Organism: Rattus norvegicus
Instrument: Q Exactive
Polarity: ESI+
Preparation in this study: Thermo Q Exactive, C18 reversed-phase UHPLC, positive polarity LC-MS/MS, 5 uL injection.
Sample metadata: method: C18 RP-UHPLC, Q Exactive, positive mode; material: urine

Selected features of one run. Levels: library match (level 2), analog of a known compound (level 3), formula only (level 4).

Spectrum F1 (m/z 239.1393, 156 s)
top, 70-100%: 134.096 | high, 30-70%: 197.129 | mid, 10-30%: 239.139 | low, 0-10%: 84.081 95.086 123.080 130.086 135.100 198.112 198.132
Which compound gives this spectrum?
C12H19N2O3+; most likely C12H18N2O3 as [M+H]+. No structure assigned. Confidence 0.99.
Chance of each structure for C12H18N2O3 [M+H]+: CC(=O)NC(CCCCn1cccc1)C(=O)O (in silico) (0.13); CC(=O)c1cccn1CCCCC(N)C(=O)O (in silico) (0.06); other (0.81)
Assigned peaks: 130.086 C6H12NO2+; 134.096 C9H12N+; 197.129 C10H17N2O2+ (C2H2O lost); 239.139 precursor

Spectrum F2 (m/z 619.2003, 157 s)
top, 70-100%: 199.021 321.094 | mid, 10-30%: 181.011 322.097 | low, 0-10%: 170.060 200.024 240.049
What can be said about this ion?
Ion formula C28H36NaO14+; adduct and structure open. Confidence 0.99.
Assigned peaks: 181.011 C6H6NaO5+; 199.021 C6H8NaO6+; 321.094 C14H18NaO7+

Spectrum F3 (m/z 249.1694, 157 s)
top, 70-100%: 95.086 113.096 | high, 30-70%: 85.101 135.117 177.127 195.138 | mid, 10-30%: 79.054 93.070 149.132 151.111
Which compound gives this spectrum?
C12H25O5+; most likely C12H24O5 as [M+H]+. No structure assigned. Confidence 0.97.
Assigned peaks: 79.054 C6H7+; 85.101 C6H13+; 93.070 C7H9+; 95.086 C7H11+; 113.096 C7H13O+; 135.117 C10H15+; 149.132 C11H17+; 151.111 C10H15O+ (C2H10O4 lost); 177.127 C12H17O+ (H8O4 lost); 195.138 C12H19O2+ (3 H2O lost)

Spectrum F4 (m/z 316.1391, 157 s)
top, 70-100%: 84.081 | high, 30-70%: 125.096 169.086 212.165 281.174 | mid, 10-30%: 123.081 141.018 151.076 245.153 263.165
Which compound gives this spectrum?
Ion formula C14H22NO7+; adduct and structure open. Confidence 0.99.
Assigned peaks: 123.081 C8H11O+; 125.096 C8H13O+; 141.018 C6H5O4+; 151.076 C9H11O2+; 169.086 C9H13O3+

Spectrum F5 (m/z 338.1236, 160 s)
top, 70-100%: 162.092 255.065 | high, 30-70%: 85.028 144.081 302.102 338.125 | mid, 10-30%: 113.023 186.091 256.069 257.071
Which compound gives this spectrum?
Ion formula C16H20NO7+; adduct and structure open. Confidence 0.91.
Assigned peaks: 85.028 C4H5O2+; 113.023 C5H5O3+; 144.081 C10H10N+; 162.092 C10H12NO+; 186.091 C12H12NO+; 255.065 C15H11O4+ (CH9NO3 lost); 302.102 C16H16NO5+ (2 H2O lost); 338.125 precursor

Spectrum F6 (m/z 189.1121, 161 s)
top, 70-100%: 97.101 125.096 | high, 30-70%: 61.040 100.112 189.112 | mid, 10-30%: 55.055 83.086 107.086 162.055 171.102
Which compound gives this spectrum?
C9H17O4+; most likely C9H16O4 as [M+H]+. No structure assigned. Confidence 0.94.
Chance of each structure for C9H16O4 [M+H]+: Azelaic acid, O=C(O)CCCCCCCC(=O)O (0.49); 3-ethylheptanedioic acid, CCC(CCCC(=O)O)CC(=O)O (0.03); 3,4-dimethylheptanedioic acid, CC(CCC(=O)O)C(C)CC(=O)O (0.03); other (0.45)
Assigned peaks: 55.055 C4H7+; 83.086 C6H11+; 97.101 C7H13+ (C2H4O4 lost); 107.086 C8H11+ (CH6O4 lost); 125.096 C8H13O+ (CH2O2 + H2O lost); 171.102 C9H15O3+ (H2O lost); 189.112 precursor

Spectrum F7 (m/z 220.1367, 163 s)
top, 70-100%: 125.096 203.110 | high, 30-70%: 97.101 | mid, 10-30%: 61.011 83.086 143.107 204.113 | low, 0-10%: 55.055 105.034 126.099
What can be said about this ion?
Ion formula C10H22NO2S+; adduct and structure open. Confidence 0.96.
Assigned peaks: 55.055 C4H7+; 61.011 C2H5S+; 83.086 C6H11+; 97.101 C7H13+; 125.096 C8H13O+ (C2H9NOS lost); 143.107 C8H15O2+ (C2H7NS lost); 203.110 C10H19O2S+ (NH3 lost)

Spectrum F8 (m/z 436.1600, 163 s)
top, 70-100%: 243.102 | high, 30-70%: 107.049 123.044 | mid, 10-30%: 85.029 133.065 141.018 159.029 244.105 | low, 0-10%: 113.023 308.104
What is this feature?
C21H26NO9+; most likely C21H22O9 as [M+NH4]+. No structure assigned. Class: Isoflavonoids. Confidence 0.99.
Chance of each structure for C21H22O9 [M+NH4]+: Equol 7-O-glucuronide, O=C(O)C1OC(Oc2ccc3c(c2)OCC(c2ccc(O)cc2)C3)C(O)C(O)C1O (0.27); Equol 4'-O-glucuronide, O=C(O)C1OC(Oc2ccc(C3COc4cc(O)ccc4C3)cc2)C(O)C(O)C1O (0.09); other (0.64)
Assigned peaks: 85.029 C4H5O2+; 107.049 C7H7O+; 113.023 C5H5O3+; 123.044 C7H7O2+; 133.065 C9H9O+; 141.018 C6H5O4+; 159.029 C6H7O5+; 243.102 C15H15O3+

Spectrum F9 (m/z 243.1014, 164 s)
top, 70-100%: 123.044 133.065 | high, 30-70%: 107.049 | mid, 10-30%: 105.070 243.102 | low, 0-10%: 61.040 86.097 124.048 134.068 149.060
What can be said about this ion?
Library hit: Equol; C15H14O3; [M+H]+; c12ccc(O)cc1OCC(c1ccc(O)cc1)C2. Possibly an in-source product of F8.
Assigned peaks: 105.070 C8H9+; 107.049 C7H7O+ hydroxybenzyl; 123.044 C7H7O2+; 133.065 C9H9O+; 149.060 C9H9O2+ from *C1COc2cc(O)ccc2C1; 243.102 precursor

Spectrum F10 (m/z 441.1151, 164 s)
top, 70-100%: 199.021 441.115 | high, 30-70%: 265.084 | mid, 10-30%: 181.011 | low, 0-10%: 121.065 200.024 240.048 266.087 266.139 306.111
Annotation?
C21H22NaO9+; most likely C21H22O9 as [M+Na]+. No structure assigned. Confidence 0.97.
Chance of each structure for C21H22O9 [M+Na]+: Equol 4'-O-glucuronide, O=C(O)C1OC(Oc2ccc(C3COc4cc(O)ccc4C3)cc2)C(O)C(O)C1O (0.12); Equol 7-O-glucuronide, O=C(O)C1OC(Oc2ccc3c(c2)OCC(c2ccc(O)cc2)C3)C(O)C(O)C1O (0.10); other (0.78)
Assigned peaks: 181.011 C6H6NaO5+; 199.021 C6H8NaO6+; 265.084 C15H14NaO3+; 441.115 precursor

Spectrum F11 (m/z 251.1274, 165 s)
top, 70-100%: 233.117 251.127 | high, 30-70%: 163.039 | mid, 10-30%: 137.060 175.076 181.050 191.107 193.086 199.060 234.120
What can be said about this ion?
Ion formula C14H19O4+; adduct and structure open. Confidence 1.00.
Assigned peaks: 137.060 C8H9O2+; 163.039 C9H7O3+ (C5H12O lost); 175.076 C11H11O2+ (C3H8O2 lost); 181.050 C9H9O4+ (C5H10 lost); 191.107 C12H15O2+ (C2H4O2 lost); 193.086 C11H13O3+ (C3H6O lost); 233.117 C14H17O3+ (H2O lost); 251.127 precursor

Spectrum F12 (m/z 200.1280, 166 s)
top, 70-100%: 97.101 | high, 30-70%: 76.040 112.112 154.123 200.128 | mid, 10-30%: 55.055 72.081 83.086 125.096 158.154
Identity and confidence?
Ion formula C10H18NO3+; adduct and structure open. Confidence 1.00.
Assigned peaks: 55.055 C4H7+; 72.081 C4H10N+; 76.040 C2H6NO2+; 83.086 C6H11+; 97.101 C7H13+; 112.112 C7H14N+ (C3H4O3 lost); 125.096 C8H13O+ (C2H5NO2 lost); 154.123 C9H16NO+ (CH2O2 lost); 200.128 precursor
